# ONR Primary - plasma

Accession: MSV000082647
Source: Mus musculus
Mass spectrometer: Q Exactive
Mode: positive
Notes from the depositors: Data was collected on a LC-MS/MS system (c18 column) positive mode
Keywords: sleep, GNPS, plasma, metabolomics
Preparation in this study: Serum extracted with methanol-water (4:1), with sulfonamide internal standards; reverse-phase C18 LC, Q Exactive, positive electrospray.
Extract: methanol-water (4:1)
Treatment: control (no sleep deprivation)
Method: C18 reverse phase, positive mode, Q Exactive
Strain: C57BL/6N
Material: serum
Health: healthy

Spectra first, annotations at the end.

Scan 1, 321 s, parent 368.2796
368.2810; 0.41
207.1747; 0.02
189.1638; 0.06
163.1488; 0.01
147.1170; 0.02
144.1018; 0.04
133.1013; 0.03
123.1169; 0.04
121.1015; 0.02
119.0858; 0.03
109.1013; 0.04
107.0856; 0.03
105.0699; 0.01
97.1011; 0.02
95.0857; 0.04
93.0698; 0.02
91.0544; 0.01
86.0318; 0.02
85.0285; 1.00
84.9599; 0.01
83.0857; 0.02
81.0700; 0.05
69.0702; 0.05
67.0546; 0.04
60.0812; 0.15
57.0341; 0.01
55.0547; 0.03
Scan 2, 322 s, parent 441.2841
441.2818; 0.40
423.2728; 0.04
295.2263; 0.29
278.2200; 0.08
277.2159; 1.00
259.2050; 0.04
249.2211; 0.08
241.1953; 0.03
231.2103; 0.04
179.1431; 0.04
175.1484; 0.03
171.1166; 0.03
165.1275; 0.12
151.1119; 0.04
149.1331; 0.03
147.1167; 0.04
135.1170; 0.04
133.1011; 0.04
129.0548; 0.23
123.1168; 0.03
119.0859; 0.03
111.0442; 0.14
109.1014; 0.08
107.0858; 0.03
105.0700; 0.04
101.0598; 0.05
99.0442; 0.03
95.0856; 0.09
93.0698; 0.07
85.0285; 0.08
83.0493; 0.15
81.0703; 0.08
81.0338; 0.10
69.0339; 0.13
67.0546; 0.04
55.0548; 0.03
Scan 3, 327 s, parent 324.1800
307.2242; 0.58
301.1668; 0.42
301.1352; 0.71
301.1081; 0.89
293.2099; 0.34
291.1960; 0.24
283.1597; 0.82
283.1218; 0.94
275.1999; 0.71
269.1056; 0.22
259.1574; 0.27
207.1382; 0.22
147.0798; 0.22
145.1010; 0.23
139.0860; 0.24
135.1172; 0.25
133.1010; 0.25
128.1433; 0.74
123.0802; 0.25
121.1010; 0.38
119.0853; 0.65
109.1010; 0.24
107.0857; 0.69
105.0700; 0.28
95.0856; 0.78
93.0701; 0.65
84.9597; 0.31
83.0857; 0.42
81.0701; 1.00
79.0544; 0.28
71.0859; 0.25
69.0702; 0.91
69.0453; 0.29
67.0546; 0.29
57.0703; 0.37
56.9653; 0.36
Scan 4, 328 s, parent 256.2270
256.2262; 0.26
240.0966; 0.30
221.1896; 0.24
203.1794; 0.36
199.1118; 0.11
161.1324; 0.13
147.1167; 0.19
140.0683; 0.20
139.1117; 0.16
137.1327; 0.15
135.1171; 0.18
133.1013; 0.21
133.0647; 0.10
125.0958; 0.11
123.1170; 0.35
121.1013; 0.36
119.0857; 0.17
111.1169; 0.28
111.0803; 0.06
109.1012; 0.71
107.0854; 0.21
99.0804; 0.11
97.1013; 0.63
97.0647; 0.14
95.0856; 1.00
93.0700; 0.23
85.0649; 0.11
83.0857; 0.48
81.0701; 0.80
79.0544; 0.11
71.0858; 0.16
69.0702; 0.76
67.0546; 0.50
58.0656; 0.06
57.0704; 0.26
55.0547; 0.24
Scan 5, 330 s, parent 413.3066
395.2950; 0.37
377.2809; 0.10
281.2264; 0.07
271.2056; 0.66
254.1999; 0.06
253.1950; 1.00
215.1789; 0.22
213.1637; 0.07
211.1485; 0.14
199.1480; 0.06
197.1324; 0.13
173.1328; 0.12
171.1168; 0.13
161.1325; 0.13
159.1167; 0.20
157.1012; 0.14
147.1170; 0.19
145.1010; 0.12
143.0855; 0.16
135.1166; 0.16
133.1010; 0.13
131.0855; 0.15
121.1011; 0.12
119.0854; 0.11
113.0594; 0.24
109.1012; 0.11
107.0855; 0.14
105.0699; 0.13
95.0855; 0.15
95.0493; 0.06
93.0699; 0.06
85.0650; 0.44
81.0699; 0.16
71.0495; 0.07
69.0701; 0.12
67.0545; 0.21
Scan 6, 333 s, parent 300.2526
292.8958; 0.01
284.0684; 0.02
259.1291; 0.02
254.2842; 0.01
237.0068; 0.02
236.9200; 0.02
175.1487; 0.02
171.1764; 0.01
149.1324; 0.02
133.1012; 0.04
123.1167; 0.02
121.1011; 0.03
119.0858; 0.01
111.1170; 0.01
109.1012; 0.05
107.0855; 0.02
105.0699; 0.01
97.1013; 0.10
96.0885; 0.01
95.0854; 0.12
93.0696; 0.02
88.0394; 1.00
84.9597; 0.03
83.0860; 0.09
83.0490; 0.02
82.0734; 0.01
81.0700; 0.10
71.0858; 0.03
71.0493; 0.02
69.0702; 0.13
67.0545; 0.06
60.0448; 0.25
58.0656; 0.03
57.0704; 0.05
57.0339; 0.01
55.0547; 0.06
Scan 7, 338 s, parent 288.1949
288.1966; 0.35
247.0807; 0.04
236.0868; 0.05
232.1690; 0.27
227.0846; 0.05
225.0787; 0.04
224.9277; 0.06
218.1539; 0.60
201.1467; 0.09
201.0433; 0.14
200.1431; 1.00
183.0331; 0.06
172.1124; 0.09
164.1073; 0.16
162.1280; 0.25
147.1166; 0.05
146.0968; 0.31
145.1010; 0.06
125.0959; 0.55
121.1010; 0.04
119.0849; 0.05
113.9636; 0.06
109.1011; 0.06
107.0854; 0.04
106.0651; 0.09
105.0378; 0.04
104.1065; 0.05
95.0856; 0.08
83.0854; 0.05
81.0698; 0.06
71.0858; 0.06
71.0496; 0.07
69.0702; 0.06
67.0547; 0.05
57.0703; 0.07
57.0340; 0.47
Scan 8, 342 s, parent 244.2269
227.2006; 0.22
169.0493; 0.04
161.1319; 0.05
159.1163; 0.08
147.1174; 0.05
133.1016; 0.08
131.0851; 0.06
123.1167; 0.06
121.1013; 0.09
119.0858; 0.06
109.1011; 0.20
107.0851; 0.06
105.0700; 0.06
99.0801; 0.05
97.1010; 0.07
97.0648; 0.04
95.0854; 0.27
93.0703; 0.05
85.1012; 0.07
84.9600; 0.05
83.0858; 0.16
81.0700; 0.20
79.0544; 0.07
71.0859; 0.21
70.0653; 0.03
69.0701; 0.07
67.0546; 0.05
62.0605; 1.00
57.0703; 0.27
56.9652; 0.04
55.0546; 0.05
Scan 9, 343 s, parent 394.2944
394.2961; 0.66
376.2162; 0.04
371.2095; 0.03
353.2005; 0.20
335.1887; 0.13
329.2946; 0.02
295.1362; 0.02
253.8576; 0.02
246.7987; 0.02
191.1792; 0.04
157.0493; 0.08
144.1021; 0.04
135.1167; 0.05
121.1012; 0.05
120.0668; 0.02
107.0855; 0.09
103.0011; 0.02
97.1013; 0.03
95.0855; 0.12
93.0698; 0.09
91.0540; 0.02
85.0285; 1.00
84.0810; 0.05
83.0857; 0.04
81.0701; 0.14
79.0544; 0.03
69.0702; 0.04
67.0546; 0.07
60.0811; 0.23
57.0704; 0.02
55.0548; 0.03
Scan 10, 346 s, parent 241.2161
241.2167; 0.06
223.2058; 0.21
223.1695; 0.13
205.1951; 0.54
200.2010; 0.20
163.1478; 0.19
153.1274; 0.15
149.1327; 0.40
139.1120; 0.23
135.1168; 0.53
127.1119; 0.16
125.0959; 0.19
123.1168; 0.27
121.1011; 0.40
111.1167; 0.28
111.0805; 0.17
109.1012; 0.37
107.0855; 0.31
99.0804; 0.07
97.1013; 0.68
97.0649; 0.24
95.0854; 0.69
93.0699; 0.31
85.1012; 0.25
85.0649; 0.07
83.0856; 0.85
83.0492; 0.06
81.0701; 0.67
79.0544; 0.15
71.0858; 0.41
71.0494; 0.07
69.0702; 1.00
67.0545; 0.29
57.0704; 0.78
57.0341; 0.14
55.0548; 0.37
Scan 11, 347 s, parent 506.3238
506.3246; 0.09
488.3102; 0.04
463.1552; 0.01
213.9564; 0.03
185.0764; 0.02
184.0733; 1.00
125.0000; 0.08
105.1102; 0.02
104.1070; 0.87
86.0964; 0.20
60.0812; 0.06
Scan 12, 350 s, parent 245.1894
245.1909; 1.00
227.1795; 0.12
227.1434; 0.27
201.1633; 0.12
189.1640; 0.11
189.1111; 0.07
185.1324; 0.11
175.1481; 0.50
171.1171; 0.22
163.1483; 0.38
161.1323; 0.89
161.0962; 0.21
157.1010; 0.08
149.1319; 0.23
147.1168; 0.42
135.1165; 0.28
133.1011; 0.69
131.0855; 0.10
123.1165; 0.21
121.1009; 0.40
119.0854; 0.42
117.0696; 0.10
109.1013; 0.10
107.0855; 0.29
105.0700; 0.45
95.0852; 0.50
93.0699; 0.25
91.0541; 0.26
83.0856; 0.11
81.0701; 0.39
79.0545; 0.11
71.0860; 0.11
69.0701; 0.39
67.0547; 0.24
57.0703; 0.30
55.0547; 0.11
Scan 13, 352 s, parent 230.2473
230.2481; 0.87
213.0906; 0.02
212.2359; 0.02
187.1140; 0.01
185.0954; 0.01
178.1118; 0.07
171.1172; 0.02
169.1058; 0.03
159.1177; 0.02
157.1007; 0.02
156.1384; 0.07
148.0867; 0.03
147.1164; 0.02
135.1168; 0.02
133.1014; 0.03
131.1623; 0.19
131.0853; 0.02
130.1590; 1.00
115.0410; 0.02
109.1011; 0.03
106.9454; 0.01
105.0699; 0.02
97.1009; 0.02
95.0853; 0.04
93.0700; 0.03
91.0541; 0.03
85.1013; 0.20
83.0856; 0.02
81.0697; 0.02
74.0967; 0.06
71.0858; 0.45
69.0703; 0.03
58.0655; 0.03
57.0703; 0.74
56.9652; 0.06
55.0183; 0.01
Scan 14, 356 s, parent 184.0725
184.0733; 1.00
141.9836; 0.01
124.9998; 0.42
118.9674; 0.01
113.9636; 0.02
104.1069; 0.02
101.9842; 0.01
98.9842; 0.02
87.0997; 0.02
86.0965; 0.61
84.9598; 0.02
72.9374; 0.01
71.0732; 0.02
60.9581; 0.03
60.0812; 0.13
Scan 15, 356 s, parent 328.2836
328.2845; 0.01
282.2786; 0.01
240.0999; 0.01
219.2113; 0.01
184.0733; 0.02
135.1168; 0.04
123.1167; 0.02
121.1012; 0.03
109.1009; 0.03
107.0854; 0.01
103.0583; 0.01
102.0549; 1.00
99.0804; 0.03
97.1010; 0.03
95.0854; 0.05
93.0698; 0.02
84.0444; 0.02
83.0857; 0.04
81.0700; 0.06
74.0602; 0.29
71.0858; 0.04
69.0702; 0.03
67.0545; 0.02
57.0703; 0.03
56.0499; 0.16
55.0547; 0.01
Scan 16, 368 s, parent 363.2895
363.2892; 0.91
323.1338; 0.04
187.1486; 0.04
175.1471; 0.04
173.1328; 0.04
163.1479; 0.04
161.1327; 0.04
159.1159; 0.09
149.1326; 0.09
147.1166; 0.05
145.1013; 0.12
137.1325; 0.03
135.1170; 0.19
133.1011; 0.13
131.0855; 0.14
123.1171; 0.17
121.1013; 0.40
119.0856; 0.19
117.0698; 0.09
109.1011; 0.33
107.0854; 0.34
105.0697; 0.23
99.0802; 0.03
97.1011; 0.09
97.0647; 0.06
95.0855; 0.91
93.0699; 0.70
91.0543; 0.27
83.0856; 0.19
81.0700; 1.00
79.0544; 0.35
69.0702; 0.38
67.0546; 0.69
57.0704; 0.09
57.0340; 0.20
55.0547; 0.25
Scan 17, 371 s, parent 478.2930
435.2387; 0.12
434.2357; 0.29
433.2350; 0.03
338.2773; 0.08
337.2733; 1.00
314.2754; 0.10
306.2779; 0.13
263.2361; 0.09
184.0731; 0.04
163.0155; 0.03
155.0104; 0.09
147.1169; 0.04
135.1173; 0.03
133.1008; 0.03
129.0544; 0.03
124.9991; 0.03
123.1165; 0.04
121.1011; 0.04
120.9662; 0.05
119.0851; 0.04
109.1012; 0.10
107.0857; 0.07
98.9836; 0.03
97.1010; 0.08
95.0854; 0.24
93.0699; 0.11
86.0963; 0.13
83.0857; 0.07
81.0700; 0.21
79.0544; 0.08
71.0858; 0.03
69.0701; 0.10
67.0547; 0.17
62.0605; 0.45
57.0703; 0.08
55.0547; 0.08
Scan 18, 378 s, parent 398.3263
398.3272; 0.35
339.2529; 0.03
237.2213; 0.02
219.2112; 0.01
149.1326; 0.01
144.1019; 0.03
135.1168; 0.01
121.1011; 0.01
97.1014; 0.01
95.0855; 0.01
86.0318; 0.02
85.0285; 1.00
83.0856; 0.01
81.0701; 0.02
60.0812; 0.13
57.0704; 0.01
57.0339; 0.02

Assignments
1 (368.2796): acylcarnitine; CAR 14:2; C21H37NO4; [M+H]+. The chain is known only by its carbons and double bonds.
Peak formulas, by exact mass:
  60.0812 C3H10N+
  69.0702 C5H9+
  81.0700 C6H9+
  85.0285 C4H5O2+
  95.0857 C7H11+
  109.1013 C8H13+
  189.1638 C14H21+
  368.2810 C21H38NO4+ precursor
2 (441.2841): Precursor ion composition C24H41O7+; no structure assigned.
Peak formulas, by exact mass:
  69.0339 C4H5O+
  81.0338 C5H5O+
  81.0703 C6H9+
  83.0493 C5H7O+
  85.0285 C4H5O2+
  93.0698 C7H9+
  95.0856 C7H11+
  101.0598 C5H9O2+
  109.1014 C8H13+
  111.0442 C6H7O2+
  129.0548 C6H9O3+
  133.1011 C10H13+
  135.1170 C10H15+
  165.1275 C11H17O+
  231.2103 C17H27+
  249.2211 C17H29O+
  259.2050 C18H27O+
  277.2159 C18H29O2+
  295.2263 C18H31O3+
  441.2818 C24H41O7+ precursor
3 (324.1800): Ion formula C17H26NO5+; adduct and structure open. Estimated probability 0.92.
Peak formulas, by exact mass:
  57.0703 C4H9+
  67.0546 C5H7+
  69.0702 C5H9+
  71.0859 C5H11+
  79.0544 C6H7+
  81.0701 C6H9+
  83.0857 C6H11+
  93.0701 C7H9+
  95.0856 C7H11+
  105.0700 C8H9+
  107.0857 C8H11+
  109.1010 C8H13+
  119.0853 C9H11+
  121.1010 C9H13+
  123.0802 C8H11O+
  133.1010 C10H13+
  135.1172 C10H15+
  145.1010 C11H13+
  147.0798 C10H11O+
  207.1382 C13H19O2+
  259.1574 C16H21NO2+•
4 (256.2270): Ion formula C15H30NO2+; adduct and structure open. Estimated probability 1.00.
Peak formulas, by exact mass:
  55.0547 C4H7+
  57.0704 C4H9+
  58.0656 C3H8N+
  67.0546 C5H7+
  69.0702 C5H9+
  71.0858 C5H11+
  79.0544 C6H7+
  81.0701 C6H9+
  83.0857 C6H11+
  85.0649 C5H9O+
  93.0700 C7H9+
  95.0856 C7H11+
  97.0647 C6H9O+
  97.1013 C7H13+
  99.0804 C6H11O+
  107.0854 C8H11+
  109.1012 C8H13+
  111.0803 C7H11O+
  111.1169 C8H15+
  119.0857 C9H11+
  121.1013 C9H13+
  123.1170 C9H15+
  125.0958 C8H13O+
  133.1013 C10H13+
  135.1171 C10H15+
  137.1327 C10H17+
  139.1117 C9H15O+
  161.1324 C12H17+ (loss of C3H13NO2)
  203.1794 C15H23+ (loss of 2 H2O + NH3)
  221.1896 C15H25O+ (loss of H2O + NH3)
  256.2262 C15H30NO2+ precursor
5 (413.3066): Ion formula C27H41O3+; adduct and structure open. Likely class: Steroids and steroid derivatives.
Peak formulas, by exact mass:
  67.0545 C5H7+
  69.0701 C5H9+
  71.0495 C4H7O+
  81.0699 C6H9+
  85.0650 C5H9O+
  93.0699 C7H9+
  95.0493 C6H7O+
  95.0855 C7H11+
  105.0699 C8H9+
  107.0855 C8H11+
  109.1012 C8H13+
  113.0594 C6H9O2+
  119.0854 C9H11+
  121.1011 C9H13+
  131.0855 C10H11+
  133.1010 C10H13+
  135.1166 C10H15+
  143.0855 C11H11+
  145.1010 C11H13+
  147.1170 C11H15+
  157.1012 C12H13+
  159.1167 C12H15+
  161.1325 C12H17+
  171.1168 C13H15+
  173.1328 C13H17+
  197.1324 C15H17+
  199.1480 C15H19+
  211.1485 C16H19+
  213.1637 C16H21+
  215.1789 C16H23+
  253.1950 C19H25+
  271.2056 C19H27O+
  281.2264 C21H29+
  395.2950 C27H39O2+ (loss of H2O)
6 (300.2526): Tentative composition C17H34NO3+. Estimated probability 0.78.
Peak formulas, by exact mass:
  55.0547 C4H7+
  57.0704 C4H9+
  60.0448 C2H6NO+
  67.0545 C5H7+
  69.0702 C5H9+
  81.0700 C6H9+
  83.0860 C6H11+
  88.0394 C3H6NO2+
  95.0854 C7H11+
  97.1013 C7H13+
  109.1012 C8H13+
  133.1012 C10H13+
7 (288.1949): Ion formula C18H26NO2+; adduct and structure open. Estimated probability 0.99.
Peak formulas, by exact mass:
  57.0340 C3H5O+
  57.0703 C4H9+
  67.0547 C5H7+
  69.0702 C5H9+
  71.0496 C4H7O+
  71.0858 C5H11+
  81.0698 C6H9+
  83.0854 C6H11+
  95.0856 C7H11+
  104.1065 C5H14NO+
  106.0651 C7H8N+
  107.0854 C8H11+
  109.1011 C8H13+
  119.0849 C9H11+
  121.1010 C9H13+
  125.0959 C8H13O+
  145.1010 C11H13+
  146.0968 C10H12N+
  147.1166 C11H15+
  162.1280 C11H16N+
  164.1073 C10H14NO+
  172.1124 C12H14N+
  200.1431 C14H18N+ (loss of C4H8O2)
  218.1539 C14H20NO+ (loss of C4H6O)
  232.1690 C15H22NO+ (loss of C3H4O)
  288.1966 C18H26NO2+ precursor
8 (244.2269): NAE 12:0, C14H29NO2, [M+H]+; N-acylethanolamine by its class-specific fragments. Branching and the place of the chain on the backbone are not determined.
Peak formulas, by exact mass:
  55.0546 C4H7+
  57.0703 C4H9+
  62.0605 C2H8NO+
  67.0546 C5H7+
  69.0701 C5H9+
  71.0859 C5H11+
  79.0544 C6H7+
  81.0700 C6H9+
  83.0858 C6H11+
  85.1012 C6H13+
  93.0703 C7H9+
  95.0854 C7H11+
  97.0648 C6H9O+
  97.1010 C7H13+
  99.0801 C6H11O+
  105.0700 C8H9+
  107.0851 C8H11+
  109.1011 C8H13+
  119.0858 C9H11+
  121.1013 C9H13+
  123.1167 C9H15+
  133.1016 C10H13+
  227.2006 C14H27O2+ (loss of NH3)
9 (394.2944): Ion formula C23H40NO4+; adduct and structure open. Likely class: Fatty Acyls.
Peak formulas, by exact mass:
  60.0811 C3H10N+
  67.0546 C5H7+
  69.0702 C5H9+
  81.0701 C6H9+
  83.0857 C6H11+
  84.0810 C5H10N+
  85.0285 C4H5O2+
  93.0698 C7H9+
  95.0855 C7H11+
  107.0855 C8H11+
  121.1012 C9H13+
  135.1167 C10H15+
  157.0493 C7H9O4+
  191.1792 C14H23+
  394.2961 C23H40NO4+ precursor
10 (241.2161): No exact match. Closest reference: 16-hydroxypalmitic acid, O=C(O)CCCCCCCCCCCCCCCO ([M+H-H2O]+ 255.2319), shifted by -14.0157 (-CH2). That gives C15H29O2+.
Peak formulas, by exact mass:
  55.0548 C4H7+
  57.0341 C3H5O+
  57.0704 C4H9+
  67.0545 C5H7+
  69.0702 C5H9+
  71.0494 C4H7O+
  71.0858 C5H11+
  79.0544 C6H7+
  81.0701 C6H9+
  83.0492 C5H7O+
  83.0856 C6H11+
  85.0649 C5H9O+
  85.1012 C6H13+
  93.0699 C7H9+
  95.0854 C7H11+
  97.0649 C6H9O+
  97.1013 C7H13+
  99.0804 C6H11O+
  107.0855 C8H11+
  109.1012 C8H13+
  111.0805 C7H11O+
  111.1167 C8H15+
  121.1011 C9H13+
  123.1168 C9H15+
  125.0959 C8H13O+
  139.1120 C9H15O+
  153.1274 C10H17O+ (loss of C5H12O)
  163.1478 C12H19+ (loss of C3H10O2)
  205.1951 C15H25+ (loss of 2 H2O)
  223.2058 C15H27O+ (loss of H2O)
  241.2167 C15H29O2+ precursor
11 (506.3238): Level 3: LPC 17:2 | C25H48NO7P | [M+H]+. Double-bond position and branching are not determined.
Peak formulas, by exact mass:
  60.0812 C3H10N+
  86.0964 C5H12N+
  104.1070 C5H14NO+
  125.0000 C2H6O4P+
  184.0733 C5H15NO4P+
  506.3246 C25H49NO7P+ precursor
12 (245.1894): Ion formula C17H25O+; adduct and structure open.
Peak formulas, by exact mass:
  55.0547 C4H7+
  57.0703 C4H9+
  67.0547 C5H7+
  69.0701 C5H9+
  71.0860 C5H11+
  79.0545 C6H7+
  81.0701 C6H9+
  83.0856 C6H11+
  91.0541 C7H7+
  93.0699 C7H9+
  95.0852 C7H11+
  105.0700 C8H9+
  107.0855 C8H11+
  109.1013 C8H13+
  117.0696 C9H9+
  119.0854 C9H11+
  121.1009 C9H13+
  123.1165 C9H15+
  131.0855 C10H11+
  133.1011 C10H13+
  135.1165 C10H15+
  147.1168 C11H15+ (loss of C6H10O)
  149.1319 C11H17+ (loss of C6H8O)
  157.1010 C12H13+ (loss of C5H12O)
  161.0962 C11H13O+ (loss of C6H12)
  161.1323 C12H17+ (loss of C5H8O)
  163.1483 C12H19+ (loss of C5H6O)
  171.1171 C13H15+ (loss of C4H10O)
  175.1481 C13H19+ (loss of C4H6O)
  185.1324 C14H17+ (loss of C3H8O)
  189.1640 C14H21+ (loss of C3H4O)
  201.1633 C15H21+ (loss of C2H4O)
  227.1795 C17H23+ (loss of H2O)
  245.1909 C17H25O+ precursor
13 (230.2473): Ion formula C14H32NO+; adduct and structure open.
Peak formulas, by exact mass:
  57.0703 C4H9+
  71.0858 C5H11+
  74.0967 C4H12N+
  85.1013 C6H13+
  130.1590 C8H20N+
  230.2481 C14H32NO+ precursor
14 (184.0725): Ion formula C5H15NO4P+; adduct and structure open.
Peak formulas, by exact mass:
  60.0812 C3H10N+
  86.0965 C5H12N+ (loss of H3PO4)
  124.9998 C2H6O4P+ (loss of C3H9N)
  184.0733 C5H15NO4P+ precursor
15 (328.2836): Ion formula C19H38NO3+; adduct and structure open. Likely class: Carboxylic acids and derivatives.
Peak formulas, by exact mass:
  56.0499 C3H6N+
  71.0858 C5H11+
  74.0602 C3H8NO+
  81.0700 C6H9+
  95.0854 C7H11+
  102.0549 C4H8NO2+
  328.2845 C19H38NO3+ precursor
16 (363.2895): Ion formula C23H39O3+; adduct and structure open. Estimated probability 1.00.
Peak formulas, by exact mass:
  55.0547 C4H7+
  57.0340 C3H5O+
  57.0704 C4H9+
  67.0546 C5H7+
  69.0702 C5H9+
  79.0544 C6H7+
  81.0700 C6H9+
  83.0856 C6H11+
  91.0543 C7H7+
  93.0699 C7H9+
  95.0855 C7H11+
  97.0647 C6H9O+
  97.1011 C7H13+
  105.0697 C8H9+
  107.0854 C8H11+
  109.1011 C8H13+
  117.0698 C9H9+
  119.0856 C9H11+
  121.1013 C9H13+
  123.1171 C9H15+
  131.0855 C10H11+
  133.1011 C10H13+
  135.1170 C10H15+
  145.1013 C11H13+
  147.1166 C11H15+
  149.1326 C11H17+
  159.1159 C12H15+
  161.1327 C12H17+
  173.1328 C13H17+
  175.1471 C13H19+
  187.1486 C14H19+
  363.2892 C23H39O3+ precursor
17 (478.2930): Lipid: LPE 18:2 (C23H44NO7P, [M+H]+).
Peak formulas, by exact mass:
  55.0547 C4H7+
  57.0703 C4H9+
  62.0605 C2H8NO+
  67.0547 C5H7+
  69.0701 C5H9+
  79.0544 C6H7+
  81.0700 C6H9+
  83.0857 C6H11+
  93.0699 C7H9+
  95.0854 C7H11+
  97.1010 C7H13+
  107.0857 C8H11+
  109.1012 C8H13+
  121.1011 C9H13+
  123.1165 C9H15+
  155.0104 C3H8O5P+
  263.2361 C18H31O+
  306.2779 C20H36NO+
  337.2733 C21H37O3+
18 (398.3263): Ion formula C23H44NO4+; adduct and structure open. Likely class: Fatty Acyls.
Peak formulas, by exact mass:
  60.0812 C3H10N+
  85.0285 C4H5O2+
  398.3272 C23H44NO4+ precursor
